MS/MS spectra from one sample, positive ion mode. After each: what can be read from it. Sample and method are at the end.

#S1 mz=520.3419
above 70% of base peak at m/z 520.341 [C26H51NO7P+ (precursor)].
30-70% at m/z 184.072 [C5H15NO4P+] / 502.331 [C26H49NO6P+ loss of H2O].
10-30% at m/z 104.107 [C5H14NO+].
below 10% at m/z 86.097 [C5H12N+] / 124.999 [C2H6O4P+] / 166.061 / 258.109 [C8H21NO6P+] / 337.273 [C21H37O3+] / 443.254 / 518.688.
Annotation: [M+H]+ of LPC 18:2, C26H50NO7P (rule-based lipid annotation). The chain is known only by its carbons and double bonds. Elutes at 1.3 min.

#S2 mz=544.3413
above 70% of base peak at m/z 544.341 [C28H51NO7P+ (precursor)].
10-30% at m/z 184.073 [C5H15NO4P+] / 526.333.
below 10% at m/z 86.096 / 104.107 [C5H14NO+] / 124.999 [C2H6O4P+] / 258.111 / 485.257 / 542.608.
Annotation: lysophosphatidylcholine; LPC 20:4; C28H50NO7P; [M+H]+. The chain is known only by its carbons and double bonds. Elutes at 1.3 min.

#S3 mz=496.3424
above 70% of base peak at m/z 496.342 [C24H51NO7P+ (precursor)].
30-70% at m/z 184.073 [C5H15NO4P+] / 478.331 [C24H49NO6P+ loss of H2O].
10-30% at m/z 104.107 [C5H14NO+] / 313.275 [C19H37O3+].
below 10% at m/z 60.083 / 86.097 [C5H12N+] / 124.999 [C2H6O4P+] / 166.062 [C5H13NO3P+] / 258.110 [C8H21NO6P+] / 419.258 / 494.765.
Annotation: Fragments are those of a lysophosphatidylcholine. Mass fits LPC 16:0, C24H50NO7P, as [M+H]+. Elutes at 1.6 min.

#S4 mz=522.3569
above 70% of base peak at m/z 522.358 [C26H53NO7P+ (precursor)].
10-30% at m/z 184.073 [C5H15NO4P+] / 504.347 [C26H51NO6P+ loss of H2O].
below 10% at m/z 86.097 / 104.107 [C5H14NO+] / 124.999 [C2H6O4P+] / 258.111 / 339.292 / 445.276 / 520.696.
Annotation: Lipid: LPC 18:1 (C26H52NO7P, [M+H]+). Double-bond position and branching are not determined. Elutes at 1.8 min.

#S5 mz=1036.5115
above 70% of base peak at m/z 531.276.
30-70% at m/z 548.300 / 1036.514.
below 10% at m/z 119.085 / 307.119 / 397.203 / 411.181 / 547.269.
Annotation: Unassigned. Elutes at 2.2 min.

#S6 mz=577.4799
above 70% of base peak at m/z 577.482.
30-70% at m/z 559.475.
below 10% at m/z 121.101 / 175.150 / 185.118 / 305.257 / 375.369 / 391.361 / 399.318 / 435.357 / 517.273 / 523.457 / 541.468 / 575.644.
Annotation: Unassigned. Elutes at 2.5 min.

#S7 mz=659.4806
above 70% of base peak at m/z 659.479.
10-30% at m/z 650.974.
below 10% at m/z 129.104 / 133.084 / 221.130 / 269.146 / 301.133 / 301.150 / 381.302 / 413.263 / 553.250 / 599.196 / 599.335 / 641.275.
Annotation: Not annotated. Elutes at 3.5 min.

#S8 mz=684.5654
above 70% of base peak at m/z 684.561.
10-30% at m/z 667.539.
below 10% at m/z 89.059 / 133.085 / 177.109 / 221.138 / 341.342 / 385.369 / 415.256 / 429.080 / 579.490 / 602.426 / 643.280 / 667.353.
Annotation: Not annotated. Elutes at 4.2 min.

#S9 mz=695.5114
above 70% of base peak at m/z 695.514 [C37H73N2NaO6P+ (precursor)].
10-30% at m/z 512.445 / 636.438 [C34H64NNaO6P+ loss of C3H9N].
below 10% at m/z 580.540 / 693.302.
Annotation: [M+Na]+ of SM 32:2;O2, C37H73N2O6P. Estimated probability 0.96. Elutes at 4.5 min.

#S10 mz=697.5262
above 70% of base peak at m/z 697.527 [C37H75N2NaO6P+ (precursor)].
30-70% at m/z 638.454 [C34H66NNaO6P+ loss of C3H9N].
10-30% at m/z 514.461.
below 10% at m/z 146.981 / 474.470 / 695.306.
Annotation: [M+Na]+ of SM 32:1;O2, C37H75N2O6P. Estimated probability 0.96. Elutes at 5.1 min.

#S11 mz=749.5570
above 70% of base peak at m/z 749.558 [C41H79N2NaO6P+ (precursor)].
10-30% at m/z 566.497 / 690.482 [C38H70NNaO6P+ loss of C3H9N].
below 10% at m/z 184.073 / 185.075 / 526.502 / 690.543 / 691.588.
Annotation: Ion C41H79N2NaO6P+, likely [M+Na]+ of C41H79N2O6P; structure open. Estimated probability 0.99. Elutes at 5.6 min.

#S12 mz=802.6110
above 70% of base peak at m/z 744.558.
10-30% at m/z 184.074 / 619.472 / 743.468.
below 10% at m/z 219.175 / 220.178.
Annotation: Not annotated. Elutes at 6.0 min.

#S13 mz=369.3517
above 70% of base peak at m/z 369.353 [C27H45+ (precursor)].
10-30% at m/z 147.117 [C11H15+] / 161.132 [C12H17+].
below 10% at m/z 95.085 [C7H11+] / 133.100 [C10H13+] / 135.116 [C10H15+] / 149.132 [C11H17+] / 175.147 [C13H19+] / 189.164 [C14H21+] / 215.179 [C16H23+] / 243.210 [C18H27+] / 257.225 [C19H29+] / 259.243 [C19H31+] / 287.275 [C21H35+ loss of C6H10].
Annotation: Ion formula C27H45+; adduct and structure open. Estimated probability 1.00. Elutes at 6.0 min.

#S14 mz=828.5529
above 70% of base peak at m/z 828.556 [C46H80NNaO8P+ (precursor)].
10-30% at m/z 645.487 / 769.482 [C43H71NaO8P+ loss of C3H9N].
below 10% at m/z 184.073 / 623.506 / 770.574 / 825.901.
Annotation: Ion C46H80NNaO8P+, likely [M+Na]+ of C46H80NO8P; structure open. Class: Glycerophospholipids. Estimated probability 0.92. Elutes at 6.0 min.

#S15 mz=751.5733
above 70% of base peak at m/z 751.576 [C41H81N2NaO6P+ (precursor)].
10-30% at m/z 568.509 [C38H66NO2+] / 692.502 [C38H72NNaO6P+ loss of C3H9N].
below 10% at m/z 528.523 / 749.170.
Annotation: [M+Na]+ of SM 36:2;O2, C41H81N2O6P. Estimated probability 0.96. Elutes at 6.0 min.

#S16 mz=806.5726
above 70% of base peak at m/z 806.571 [C46H81NO8P+ (precursor)].
10-30% at m/z 184.073 [C5H15NO4P+].
below 10% at m/z 86.097 [C5H12N+] / 125.000 [C2H6O4P+] / 184.856 / 184.962 / 185.067 / 185.168 / 478.330 / 496.341 / 550.331 [C30H49NO6P+] / 623.505 / 804.002.
Annotation: Level 3: PC 38:6 | C46H80NO8P | [M+H]+. Elutes at 6.1 min.

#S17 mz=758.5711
above 70% of base peak at m/z 758.570 [C42H81NO8P+ (precursor)].
10-30% at m/z 184.072 [C5H15NO4P+].
below 10% at m/z 86.097 [C5H12N+] / 124.999 [C2H6O4P+] / 166.062 / 184.856 / 184.966 / 185.065 / 185.168 / 478.328 / 496.340 [C24H51NO7P+] / 502.330 [C26H49NO6P+] / 575.504 [C37H67O4+] / 756.155.
Annotation: Lipid: PC 34:2 (C42H80NO8P, [M+H]+). Sum composition; the individual chains are not resolved. Elutes at 6.2 min.

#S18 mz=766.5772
above 70% of base peak at m/z 766.574 [C44H81NO7P+ (precursor)].
30-70% at m/z 625.522.
10-30% at m/z 184.074 [C5H15NO4P+].
below 10% at m/z 125.000 / 339.291 / 480.347 / 526.332 / 764.124.
Annotation: Level 3: PC O-36:5 | C44H80NO7P | [M+H]+. Elutes at 6.5 min.

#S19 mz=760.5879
above 70% of base peak at m/z 760.585 [C42H83NO8P+ (precursor)].
10-30% at m/z 184.072 [C5H15NO4P+].
below 10% at m/z 86.097 [C5H12N+] / 124.999 [C2H6O4P+] / 166.062 / 184.857 / 184.963 / 185.065 / 185.168 / 478.329 / 496.340 [C24H51NO7P+] / 504.345 [C26H51NO6P+] / 577.521 / 758.164.
Annotation: [M+H]+ of PC 34:1, C42H82NO8P (rule-based lipid annotation). Elutes at 6.6 min.

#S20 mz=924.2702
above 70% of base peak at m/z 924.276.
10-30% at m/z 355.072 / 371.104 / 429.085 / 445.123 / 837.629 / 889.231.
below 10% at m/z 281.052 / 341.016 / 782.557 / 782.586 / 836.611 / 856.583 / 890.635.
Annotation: Unassigned. Elutes at 6.7 min.

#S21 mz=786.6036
above 70% of base peak at m/z 786.602 [C44H85NO8P+ (precursor)].
10-30% at m/z 184.073 [C5H15NO4P+].
below 10% at m/z 86.097 [C5H12N+] / 125.000 [C2H6O4P+] / 184.857 / 184.962 / 185.067 / 185.168 / 502.331 / 506.361 / 524.374 / 603.536 / 784.097.
Annotation: PC 36:2, C44H84NO8P, [M+H]+; phosphatidylcholine by its class-specific fragments. Only the total of carbons and double bonds is known. Elutes at 6.8 min.

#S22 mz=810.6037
above 70% of base peak at m/z 810.601 [C46H85NO8P+ (precursor)].
10-30% at m/z 184.072 [C5H15NO4P+].
below 10% at m/z 86.097 [C5H12N+] / 125.000 [C2H6O4P+] / 184.857 / 184.961 / 185.066 / 185.168 / 506.362 / 524.374 [C26H55NO7P+] / 526.331 [C28H49NO6P+] / 627.536 / 808.021.
Annotation: phosphatidylcholine; PC 38:4; C46H84NO8P; [M+H]+. Elutes at 6.8 min.

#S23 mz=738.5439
above 70% of base peak at m/z 738.544 [C42H77NO7P+ (precursor)].
10-30% at m/z 361.274 [C23H37O3+] / 378.280 [C26H36NO+].
below 10% at m/z 121.100 / 203.175 / 280.304 / 287.239 / 293.282 [C20H37O+] / 330.273 / 484.284 [C25H43NO6P+] / 580.552 / 597.535 [C37H74O3P+] / 720.532 / 736.173.
Annotation: Ion C42H77NO7P+, likely [M+H]+ of C42H76NO7P; structure open. Estimated probability 0.94. Elutes at 7.0 min.

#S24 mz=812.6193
above 70% of base peak at m/z 812.617 [C46H87NO8P+ (precursor)].
10-30% at m/z 184.072 [C5H15NO4P+].
below 10% at m/z 86.097 [C5H12N+] / 124.999 [C2H6O4P+] / 184.856 / 184.961 / 185.067 / 185.167 / 524.372 [C26H55NO7P+] / 528.347 / 629.552 / 810.029.
Annotation: phosphatidylcholine; PC 38:3; C46H86NO8P; [M+H]+. Only the total of carbons and double bonds is known. Elutes at 7.0 min.

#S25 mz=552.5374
above 70% of base peak at m/z 264.268 [C18H34N+] / 534.525 [C35H68NO2+ loss of H2O].
30-70% at m/z 282.279 [C18H36NO+] / 516.515 [C35H66NO+ loss of 2 H2O].
10-30% at m/z 252.269 [C17H34N+] / 504.516 [C34H66NO+ loss of CH4O2] / 552.536 [C35H70NO3+ (precursor)].
below 10% at m/z 270.279 [C17H36NO+] / 532.824.
Annotation: Lipid: Cer 18:1;O2/17:0 (C35H69NO3, [M+H]+). Double-bond positions are not determined. Elutes at 7.1 min.

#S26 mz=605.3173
above 70% of base peak at m/z 605.315 [C33H51O6P2+ (precursor)].
30-70% at m/z 279.114 [C15H20O3P+] / 335.177 [C19H28O3P+].
10-30% at m/z 215.143 [C15H19O+] / 223.051 [C11H12O3P+] / 271.206 [C19H27O+] / 297.125 / 493.191 / 549.254.
below 10% at m/z 213.163 [C16H21+] / 241.062 / 243.174 [C17H23O+] / 343.086 / 361.097.
Annotation: C33H50O6P2, [M+H]+: Bis (2,4-di-tert-butylphenyl) pentaerythritol diphosphite or an isomer (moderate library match). C1OP(Oc2ccc(C(C)(C)C)cc2C(C)(C)C)OCC12COP(Oc1ccc(C(C)(C)C)cc1C(C)(C)C)OC2. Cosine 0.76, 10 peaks. Elutes at 7.2 min.

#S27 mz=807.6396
above 70% of base peak at m/z 807.635 [C45H89N2NaO6P+ (precursor)].
10-30% at m/z 624.568 / 748.562 [C42H80NNaO6P+ loss of C3H9N].
below 10% at m/z 184.073 / 579.534 / 720.552 / 805.053.
Annotation: [M+Na]+ of SM 40:2;O2, C45H89N2O6P. Estimated probability 0.99. Elutes at 7.2 min.

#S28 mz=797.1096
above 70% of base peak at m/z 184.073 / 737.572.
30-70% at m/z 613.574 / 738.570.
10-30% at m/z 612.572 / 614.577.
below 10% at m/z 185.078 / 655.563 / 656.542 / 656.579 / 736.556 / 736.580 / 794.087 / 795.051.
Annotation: No annotation. Elutes at 7.4 min.

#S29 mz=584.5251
above 70% of base peak at m/z 549.492.
30-70% at m/z 584.525 [C35H70NO5+ (precursor)].
10-30% at m/z 285.243 [C17H33O3+] / 311.258 [C19H35O3+] / 313.275 [C19H37O3+] / 339.291.
below 10% at m/z 567.495 [C35H67O5+ loss of NH3].
Annotation: Fragments are those of a diacylglycerol. Mass fits DG 32:1, C35H66O5, as [M+NH4]+. Elutes at 7.5 min.

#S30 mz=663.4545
above 70% of base peak at m/z 663.456 [C42H64O4P+ (precursor)].
30-70% at m/z 495.267 [C30H40O4P+] / 551.331 [C34H48O4P+] / 607.393 [C38H56O4P+ loss of C4H8].
10-30% at m/z 439.205 [C26H32O4P+].
below 10% at m/z 327.079 / 383.141 [C22H24O4P+].
Annotation: Putatively Tris(2,4-di-tert-butylphenyl)phosphate (C42H63O4P, [M+H]+): CC(C)(C)c1ccc(OP(=O)(Oc2ccc(C(C)(C)C)cc2C(C)(C)C)Oc2ccc(C(C)(C)C)cc2C(C)(C)C)c(C(C)(C)C)c1. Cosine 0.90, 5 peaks. Elutes at 7.5 min.

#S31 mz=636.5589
above 70% of base peak at m/z 601.523 / 636.560 [C39H74NO5+ (precursor)].
30-70% at m/z 337.275 [C21H37O3+] / 339.291 [C21H39O3+] / 619.532 [C39H71O5+ loss of NH3].
below 10% at m/z 263.236.
Annotation: Fragments are those of a diacylglycerol. Mass fits DG 18:1_18:2, C39H70O5, as [M+NH4]+. Elutes at 7.6 min.

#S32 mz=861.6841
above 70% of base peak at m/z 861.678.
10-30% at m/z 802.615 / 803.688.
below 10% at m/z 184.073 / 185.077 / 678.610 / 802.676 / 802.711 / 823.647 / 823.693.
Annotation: Unknown. Elutes at 7.9 min.

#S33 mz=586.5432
above 70% of base peak at m/z 551.503 [C35H67O4+ loss of H2O + NH3].
30-70% at m/z 313.273 [C19H37O3+].
10-30% at m/z 586.545 [C35H72NO5+ (precursor)].
below 10% at m/z 285.242 / 341.301 / 569.516 [C35H69O5+ loss of NH3].
Annotation: Head-group and chain ions give diacylglycerol: DG 16:0_16:0, C35H68O5, [M+NH4]+. Elutes at 7.9 min.

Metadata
Source: Homo sapiens
Material: plasma
Neuropathy: Neuropathy
Clinical group: Pre-diabetic
Method: reversed-phase LC-MS QTOF positive mode
Title: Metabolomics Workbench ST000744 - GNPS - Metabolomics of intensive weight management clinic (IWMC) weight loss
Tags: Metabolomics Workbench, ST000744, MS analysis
